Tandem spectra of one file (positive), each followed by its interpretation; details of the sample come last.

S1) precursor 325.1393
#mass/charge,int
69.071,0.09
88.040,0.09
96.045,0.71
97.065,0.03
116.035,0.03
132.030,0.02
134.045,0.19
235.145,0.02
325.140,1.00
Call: Ion formula C15H21N2O6+; adduct and structure open. Likely class: Carboxylic acids and derivatives. Eluted at 400 s.
Assigned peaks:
69.071 = C5H9+
88.040 = C3H6NO2+
96.045 = C5H6NO+
134.045 = C4H8NO4+
325.140 = precursor

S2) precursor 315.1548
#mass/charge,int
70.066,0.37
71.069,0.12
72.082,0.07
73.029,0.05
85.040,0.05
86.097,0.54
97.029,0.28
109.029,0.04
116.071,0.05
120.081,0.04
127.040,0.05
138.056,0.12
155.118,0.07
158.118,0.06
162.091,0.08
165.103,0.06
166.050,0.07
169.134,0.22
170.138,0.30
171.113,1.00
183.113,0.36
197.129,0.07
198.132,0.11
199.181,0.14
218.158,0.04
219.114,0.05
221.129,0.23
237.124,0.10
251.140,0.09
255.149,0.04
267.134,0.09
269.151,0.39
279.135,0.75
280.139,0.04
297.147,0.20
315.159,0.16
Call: Ion formula C14H23N2O6+; adduct and structure open. Eluted at 400 s.
Assigned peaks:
70.066 = C4H8N+
72.082 = C4H10N+
73.029 = C3H5O2+
85.040 = C3H5N2O+
86.097 = C5H12N+
97.029 = C5H5O2+
116.071 = C5H10NO2+
127.040 = C6H7O3+
138.056 = C7H8NO2+
155.118 = C8H15N2O+
158.118 = C8H16NO2+
162.091 = C10H12NO+
165.103 = C9H13N2O+
166.050 = C8H8NO3+
169.134 = C9H17N2O+
171.113 = C8H15N2O2+
183.113 = C9H15N2O2+
197.129 = C10H17N2O2+
199.181 = C11H23N2O+
219.114 = C12H15N2O2+ (loss of C2H8O4)
221.129 = C12H17N2O2+ (loss of C2H6O4)
237.124 = C12H17N2O3+ (loss of C2H6O3)
251.140 = C13H19N2O3+ (loss of CH2O2 + H2O)
267.134 = C13H19N2O4+ (loss of CH4O2)
269.151 = C13H21N2O4+ (loss of CH2O2)
279.135 = C14H19N2O4+ (loss of 2 H2O)
315.159 = precursor

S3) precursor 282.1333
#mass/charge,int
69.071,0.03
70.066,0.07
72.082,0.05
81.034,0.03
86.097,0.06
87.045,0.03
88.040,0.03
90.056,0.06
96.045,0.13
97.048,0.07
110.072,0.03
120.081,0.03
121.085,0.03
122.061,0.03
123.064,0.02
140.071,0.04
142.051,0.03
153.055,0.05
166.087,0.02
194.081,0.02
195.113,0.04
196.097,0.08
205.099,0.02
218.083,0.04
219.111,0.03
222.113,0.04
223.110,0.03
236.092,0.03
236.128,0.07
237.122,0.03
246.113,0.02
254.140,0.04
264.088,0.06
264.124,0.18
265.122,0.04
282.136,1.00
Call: Ion formula C14H20NO5+; adduct and structure open. Eluted at 402 s.
Assigned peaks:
69.071 = C5H9+
70.066 = C4H8N+
72.082 = C4H10N+
81.034 = C5H5O+
86.097 = C5H12N+
87.045 = C4H7O2+
88.040 = C3H6NO2+
90.056 = C3H8NO2+
96.045 = C5H6NO+
120.081 = C8H10N+
122.061 = C7H8NO+
140.071 = C7H10NO2+
142.051 = C6H8NO3+
153.055 = C8H9O3+
166.087 = C9H12NO2+
194.081 = C10H12NO3+ (loss of C4H8O2)
196.097 = C10H14NO3+ (loss of C4H6O2)
218.083 = C12H12NO3+ (loss of C2H8O2)
222.113 = C12H16NO3+ (loss of C2H4O2)
246.113 = C14H16NO3+ (loss of 2 H2O)
254.140 = C13H20NO4+ (loss of CO)
264.124 = C14H18NO4+ (loss of H2O)
282.136 = precursor

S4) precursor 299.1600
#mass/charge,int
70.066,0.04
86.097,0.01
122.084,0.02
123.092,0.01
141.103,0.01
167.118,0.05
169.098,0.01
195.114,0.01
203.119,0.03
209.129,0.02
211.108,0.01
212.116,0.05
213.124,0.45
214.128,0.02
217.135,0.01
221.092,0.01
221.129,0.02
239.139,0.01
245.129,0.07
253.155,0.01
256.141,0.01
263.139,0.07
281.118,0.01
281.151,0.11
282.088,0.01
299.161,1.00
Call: Ion formula C14H23N2O5+; adduct and structure open. Eluted at 402 s.
Assigned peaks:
70.066 = C4H8N+
167.118 = C9H15N2O+
203.119 = C12H15N2O+ (loss of C2H8O4)
212.116 = C10H16N2O3+•
213.124 = C10H17N2O3+ (loss of C4H6O2)
221.129 = C12H17N2O2+ (loss of C2H6O3)
245.129 = C14H17N2O2+ (loss of 3 H2O)
263.139 = C14H19N2O3+ (loss of 2 H2O)
281.151 = C14H21N2O4+ (loss of H2O)
299.161 = precursor

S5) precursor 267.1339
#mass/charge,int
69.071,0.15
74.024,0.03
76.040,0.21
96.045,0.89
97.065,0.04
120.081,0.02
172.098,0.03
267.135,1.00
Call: Tentative composition C13H19N2O4+. Eluted at 402 s.
Assigned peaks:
69.071 = C5H9+
76.040 = C2H6NO2+
96.045 = C5H6NO+
97.065 = C6H9O+
267.135 = precursor

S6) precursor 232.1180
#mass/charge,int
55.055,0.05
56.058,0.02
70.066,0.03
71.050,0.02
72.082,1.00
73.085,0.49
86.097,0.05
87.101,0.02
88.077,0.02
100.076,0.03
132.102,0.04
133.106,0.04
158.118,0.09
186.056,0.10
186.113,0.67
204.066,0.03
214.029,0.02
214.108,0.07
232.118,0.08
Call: C10H18NO5+; most likely C10H17NO5 as [M+H]+. No structure assigned. Eluted at 403 s.
Assigned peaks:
55.055 = C4H7+
72.082 = C4H10N+
86.097 = C5H12N+
132.102 = C6H14NO2+
158.118 = C8H16NO2+ (loss of C2H2O3)
186.113 = C9H16NO3+ (loss of CH2O2)
214.108 = C10H16NO4+ (loss of H2O)
232.118 = precursor

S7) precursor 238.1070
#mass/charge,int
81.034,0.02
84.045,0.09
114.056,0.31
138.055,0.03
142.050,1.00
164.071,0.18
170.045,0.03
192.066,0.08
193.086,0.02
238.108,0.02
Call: Ion formula C12H16NO4+; adduct and structure open. Eluted at 403 s.
Assigned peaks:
84.045 = C4H6NO+
114.056 = C5H8NO2+
142.050 = C6H8NO3+ (loss of C6H8O)
164.071 = C9H10NO2+ (loss of C3H6O2)
192.066 = C10H10NO3+ (loss of C2H6O)
238.108 = precursor

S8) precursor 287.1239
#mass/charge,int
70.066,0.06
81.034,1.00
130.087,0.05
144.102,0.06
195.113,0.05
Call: Ion formula C12H19N2O6+; adduct and structure open. Eluted at 405 s.
Assigned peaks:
70.066 = C4H8N+
81.034 = C5H5O+
130.087 = C6H12NO2+
144.102 = C7H14NO2+
195.113 = C10H15N2O2+ (loss of C2H4O4)

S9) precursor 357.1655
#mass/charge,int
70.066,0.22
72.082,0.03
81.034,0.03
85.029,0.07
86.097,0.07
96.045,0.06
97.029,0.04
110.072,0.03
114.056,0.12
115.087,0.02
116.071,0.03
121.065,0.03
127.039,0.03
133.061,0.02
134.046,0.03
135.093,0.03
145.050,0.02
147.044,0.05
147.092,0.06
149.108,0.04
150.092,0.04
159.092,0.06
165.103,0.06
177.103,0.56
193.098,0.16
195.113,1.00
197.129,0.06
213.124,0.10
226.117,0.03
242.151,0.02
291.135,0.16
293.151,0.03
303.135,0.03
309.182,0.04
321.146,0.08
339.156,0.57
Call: Ion formula C16H25N2O7+; adduct and structure open. Eluted at 405 s.
Assigned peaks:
70.066 = C4H8N+
85.029 = C4H5O2+
86.097 = C5H12N+
96.045 = C5H6NO+
114.056 = C5H8NO2+
147.044 = C9H7O2+
147.092 = C9H11N2+
149.108 = C9H13N2+
150.092 = C9H12NO+
159.092 = C10H11N2+
165.103 = C9H13N2O+
177.103 = C10H13N2O+
193.098 = C10H13N2O2+
195.113 = C10H15N2O2+
197.129 = C10H17N2O2+
213.124 = C10H17N2O3+
291.135 = C15H19N2O4+ (loss of CH6O3)
321.146 = C16H21N2O5+ (loss of 2 H2O)
339.156 = C16H23N2O6+ (loss of H2O)

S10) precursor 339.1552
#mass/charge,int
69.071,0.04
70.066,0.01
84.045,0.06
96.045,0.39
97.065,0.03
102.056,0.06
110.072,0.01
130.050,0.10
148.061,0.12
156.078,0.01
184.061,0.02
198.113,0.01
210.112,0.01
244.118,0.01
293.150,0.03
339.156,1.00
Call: Ion formula C16H23N2O6+; adduct and structure open. Eluted at 408 s.
Assigned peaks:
69.071 = C5H9+
84.045 = C4H6NO+
96.045 = C5H6NO+
97.065 = C6H9O+
102.056 = C4H8NO2+
130.050 = C5H8NO3+
148.061 = C5H10NO4+
184.061 = C8H10NO4+
293.150 = C15H21N2O4+ (loss of CH2O2)
339.156 = precursor

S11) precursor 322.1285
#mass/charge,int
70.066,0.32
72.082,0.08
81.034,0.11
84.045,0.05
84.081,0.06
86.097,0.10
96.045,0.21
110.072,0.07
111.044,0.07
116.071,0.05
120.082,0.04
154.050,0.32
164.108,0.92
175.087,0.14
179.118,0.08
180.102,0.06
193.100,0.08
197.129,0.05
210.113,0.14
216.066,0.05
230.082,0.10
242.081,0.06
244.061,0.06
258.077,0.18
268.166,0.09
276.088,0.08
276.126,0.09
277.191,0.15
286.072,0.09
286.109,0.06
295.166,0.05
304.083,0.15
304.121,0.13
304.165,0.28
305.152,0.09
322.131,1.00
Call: Ion formula C16H20NO6+; adduct and structure open. Eluted at 408 s.
Assigned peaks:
70.066 = C4H8N+
72.082 = C4H10N+
81.034 = C5H5O+
84.045 = C4H6NO+
84.081 = C5H10N+
86.097 = C5H12N+
96.045 = C5H6NO+
111.044 = C6H7O2+
116.071 = C5H10NO2+
120.082 = C8H10N+
154.050 = C7H8NO3+
164.108 = C10H14NO+
210.113 = C11H16NO3+
216.066 = C12H10NO3+
230.082 = C13H12NO3+ (loss of C3H8O3)
244.061 = C13H10NO4+ (loss of C3H10O2)
258.077 = C14H12NO4+ (loss of C2H8O2)
276.088 = C14H14NO5+ (loss of C2H6O)
286.109 = C16H16NO4+ (loss of 2 H2O)
322.131 = precursor

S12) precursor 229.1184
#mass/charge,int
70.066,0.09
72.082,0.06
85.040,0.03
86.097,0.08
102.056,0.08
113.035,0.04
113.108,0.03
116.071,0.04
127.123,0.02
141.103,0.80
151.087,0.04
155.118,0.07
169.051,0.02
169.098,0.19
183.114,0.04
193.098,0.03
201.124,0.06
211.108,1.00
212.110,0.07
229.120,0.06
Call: Ion formula C10H17N2O4+; adduct and structure open. Likely class: Carboxylic acids and derivatives. Eluted at 409 s.
Assigned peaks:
70.066 = C4H8N+
72.082 = C4H10N+
86.097 = C5H12N+
102.056 = C4H8NO2+
141.103 = C7H13N2O+ (loss of C3H4O3)
151.087 = C8H11N2O+ (loss of C2H6O3)
155.118 = C8H15N2O+ (loss of C2H2O3)
169.098 = C8H13N2O2+ (loss of C2H4O2)
183.114 = C9H15N2O2+ (loss of CH2O2)
201.124 = C9H17N2O3+ (loss of CO)
211.108 = C10H15N2O3+ (loss of H2O)
229.120 = precursor

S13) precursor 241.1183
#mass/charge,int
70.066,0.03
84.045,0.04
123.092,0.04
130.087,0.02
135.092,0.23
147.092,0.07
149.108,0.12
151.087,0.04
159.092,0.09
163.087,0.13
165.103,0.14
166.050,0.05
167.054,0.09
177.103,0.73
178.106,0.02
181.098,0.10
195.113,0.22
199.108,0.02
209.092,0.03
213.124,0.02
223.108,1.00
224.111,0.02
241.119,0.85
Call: Ion formula C11H17N2O4+; adduct and structure open. Eluted at 411 s.
Assigned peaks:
135.092 = C8H11N2+
147.092 = C9H11N2+ (loss of C2H6O4)
149.108 = C9H13N2+ (loss of C2H4O4)
159.092 = C10H11N2+ (loss of CH6O4)
163.087 = C9H11N2O+ (loss of C2H6O3)
165.103 = C9H13N2O+ (loss of C2H4O3)
166.050 = C8H8NO3+ (loss of C3H9NO)
177.103 = C10H13N2O+ (loss of CH2O2 + H2O)
181.098 = C9H13N2O2+ (loss of C2H4O2)
195.113 = C10H15N2O2+ (loss of CH2O2)
223.108 = C11H15N2O3+ (loss of H2O)
241.119 = precursor

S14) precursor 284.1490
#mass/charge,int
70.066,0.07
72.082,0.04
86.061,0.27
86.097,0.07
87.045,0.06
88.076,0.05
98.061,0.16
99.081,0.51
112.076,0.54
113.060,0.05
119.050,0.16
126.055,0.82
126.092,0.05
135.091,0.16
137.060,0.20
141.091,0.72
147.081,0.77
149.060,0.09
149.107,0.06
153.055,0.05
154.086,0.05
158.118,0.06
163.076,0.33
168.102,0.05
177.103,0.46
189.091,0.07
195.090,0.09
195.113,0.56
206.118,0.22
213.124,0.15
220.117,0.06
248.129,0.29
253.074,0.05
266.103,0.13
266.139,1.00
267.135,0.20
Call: Tentative composition C14H22NO5+. Eluted at 412 s.
Assigned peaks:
70.066 = C4H8N+
72.082 = C4H10N+
86.061 = C4H8NO+
86.097 = C5H12N+
87.045 = C4H7O2+
88.076 = C4H10NO+
98.061 = C5H8NO+
99.081 = C6H11O+
112.076 = C6H10NO+
113.060 = C6H9O2+
119.050 = C8H7O+
126.055 = C6H8NO2+
126.092 = C7H12NO+
137.060 = C8H9O2+
141.091 = C8H13O2+
147.081 = C10H11O+
149.060 = C9H9O2+
153.055 = C8H9O3+
154.086 = C8H12NO2+
158.118 = C8H16NO2+
163.076 = C10H11O2+
168.102 = C9H14NO2+
206.118 = C12H16NO2+ (loss of C2H6O3)
248.129 = C14H18NO3+ (loss of 2 H2O)
266.139 = C14H20NO4+ (loss of H2O)

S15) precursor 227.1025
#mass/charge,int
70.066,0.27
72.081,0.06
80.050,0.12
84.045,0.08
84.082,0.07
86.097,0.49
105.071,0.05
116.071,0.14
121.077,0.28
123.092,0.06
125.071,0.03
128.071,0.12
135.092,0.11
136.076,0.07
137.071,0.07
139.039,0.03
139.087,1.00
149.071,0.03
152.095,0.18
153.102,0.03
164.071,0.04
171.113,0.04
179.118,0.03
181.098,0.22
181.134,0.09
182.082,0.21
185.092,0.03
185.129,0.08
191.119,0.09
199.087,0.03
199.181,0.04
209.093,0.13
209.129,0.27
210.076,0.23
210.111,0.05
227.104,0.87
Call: Ion formula C10H15N2O4+; adduct and structure open. Eluted at 412 s.
Assigned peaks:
70.066 = C4H8N+
72.081 = C4H10N+
80.050 = C5H6N+
84.045 = C4H6NO+
84.082 = C5H10N+
86.097 = C5H12N+
105.071 = C8H9+
116.071 = C5H10NO2+
121.077 = C7H9N2+
123.092 = C7H11N2+
128.071 = C6H10NO2+ (loss of C4H5NO2)
135.092 = C8H11N2+ (loss of C2H4O4)
136.076 = C8H10NO+ (loss of C2H5NO3)
137.071 = C7H9N2O+ (loss of C3H6O3)
139.087 = C7H11N2O+ (loss of C3H4O3)
152.095 = C8H12N2O+•
164.071 = C9H10NO2+ (loss of CH5NO2)
181.098 = C9H13N2O2+ (loss of CH2O2)
182.082 = C9H12NO3+ (loss of CH3NO)
209.093 = C10H13N2O3+ (loss of H2O)
210.076 = C10H12NO4+ (loss of NH3)
227.104 = precursor

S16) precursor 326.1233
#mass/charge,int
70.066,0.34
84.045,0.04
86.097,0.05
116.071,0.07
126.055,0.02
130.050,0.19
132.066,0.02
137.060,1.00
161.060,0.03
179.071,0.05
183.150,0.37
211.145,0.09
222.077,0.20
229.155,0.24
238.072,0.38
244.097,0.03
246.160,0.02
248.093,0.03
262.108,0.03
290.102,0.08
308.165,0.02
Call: C15H20NO7+; most likely C15H19NO7 as [M+H]+. No structure assigned. Eluted at 412 s.
Assigned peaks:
70.066 = C4H8N+
84.045 = C4H6NO+
86.097 = C5H12N+
116.071 = C5H10NO2+
130.050 = C5H8NO3+
137.060 = C8H9O2+
179.071 = C10H11O3+
222.077 = C11H12NO4+
238.072 = C11H12NO5+ (loss of C4H8O2)

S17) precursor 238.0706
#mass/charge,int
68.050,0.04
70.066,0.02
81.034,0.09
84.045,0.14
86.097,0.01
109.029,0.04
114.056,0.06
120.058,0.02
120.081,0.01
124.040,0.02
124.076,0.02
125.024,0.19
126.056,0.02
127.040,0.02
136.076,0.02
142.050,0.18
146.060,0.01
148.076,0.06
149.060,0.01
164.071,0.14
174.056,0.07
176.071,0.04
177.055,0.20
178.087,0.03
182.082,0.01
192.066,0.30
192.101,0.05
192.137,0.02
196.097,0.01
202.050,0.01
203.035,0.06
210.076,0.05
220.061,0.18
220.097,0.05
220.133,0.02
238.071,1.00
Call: Ion formula C11H12NO5+; adduct and structure open. Eluted at 413 s.
Assigned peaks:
68.050 = C4H6N+
70.066 = C4H8N+
81.034 = C5H5O+
84.045 = C4H6NO+
109.029 = C6H5O2+
114.056 = C5H8NO2+
120.081 = C8H10N+
124.040 = C6H6NO2+
124.076 = C7H10NO+
125.024 = C6H5O3+
126.056 = C6H8NO2+
127.040 = C6H7O3+
136.076 = C8H10NO+
142.050 = C6H8NO3+ (loss of C5H4O2)
146.060 = C9H8NO+ (loss of C2H4O4)
148.076 = C9H10NO+ (loss of C2H2O4)
149.060 = C9H9O2+ (loss of C2H3NO3)
164.071 = C9H10NO2+ (loss of C2H2O3)
174.056 = C10H8NO2+ (loss of CH2O2 + H2O)
176.071 = C10H10NO2+ (loss of CH2O3)
177.055 = C10H9O3+ (loss of CH3NO2)
182.082 = C9H12NO3+ (loss of C2O2)
192.066 = C10H10NO3+ (loss of CH2O2)
202.050 = C11H8NO3+ (loss of 2 H2O)
203.035 = C11H7O4+ (loss of H2O + NH3)
210.076 = C10H12NO4+ (loss of CO)
220.061 = C11H10NO4+ (loss of H2O)
238.071 = precursor

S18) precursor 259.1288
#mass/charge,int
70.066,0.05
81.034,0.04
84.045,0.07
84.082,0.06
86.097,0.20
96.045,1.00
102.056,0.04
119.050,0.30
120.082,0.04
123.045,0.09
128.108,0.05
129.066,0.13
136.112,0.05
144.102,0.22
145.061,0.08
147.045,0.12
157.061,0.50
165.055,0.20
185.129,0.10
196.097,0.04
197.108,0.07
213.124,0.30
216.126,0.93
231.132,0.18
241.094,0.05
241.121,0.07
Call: C11H19N2O5+; most likely C11H18N2O5 as [M+H]+. No structure assigned. Eluted at 413 s.
Assigned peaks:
70.066 = C4H8N+
81.034 = C5H5O+
84.045 = C4H6NO+
84.082 = C5H10N+
86.097 = C5H12N+
96.045 = C5H6NO+
102.056 = C4H8NO2+
119.050 = C8H7O+
120.082 = C8H10N+
123.045 = C7H7O2+
128.108 = C7H14NO+
129.066 = C5H9N2O2+
136.112 = C9H14N+
144.102 = C7H14NO2+
145.061 = C5H9N2O3+
147.045 = C9H7O2+
157.061 = C6H9N2O3+
165.055 = C9H9O3+ (loss of C2H10N2O2)
185.129 = C9H17N2O2+ (loss of C2H2O3)
196.097 = C10H14NO3+ (loss of CH5NO2)
213.124 = C10H17N2O3+ (loss of CH2O2)

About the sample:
Source given for the study: cereal vinegar sediment (food)
Mass spectrometer: Q Exactive HF-X
Extract: 80% methanol
Material: cereal vinegar sediment
Method: positive mode, HSS T3, Q Exactive HF-X
Project: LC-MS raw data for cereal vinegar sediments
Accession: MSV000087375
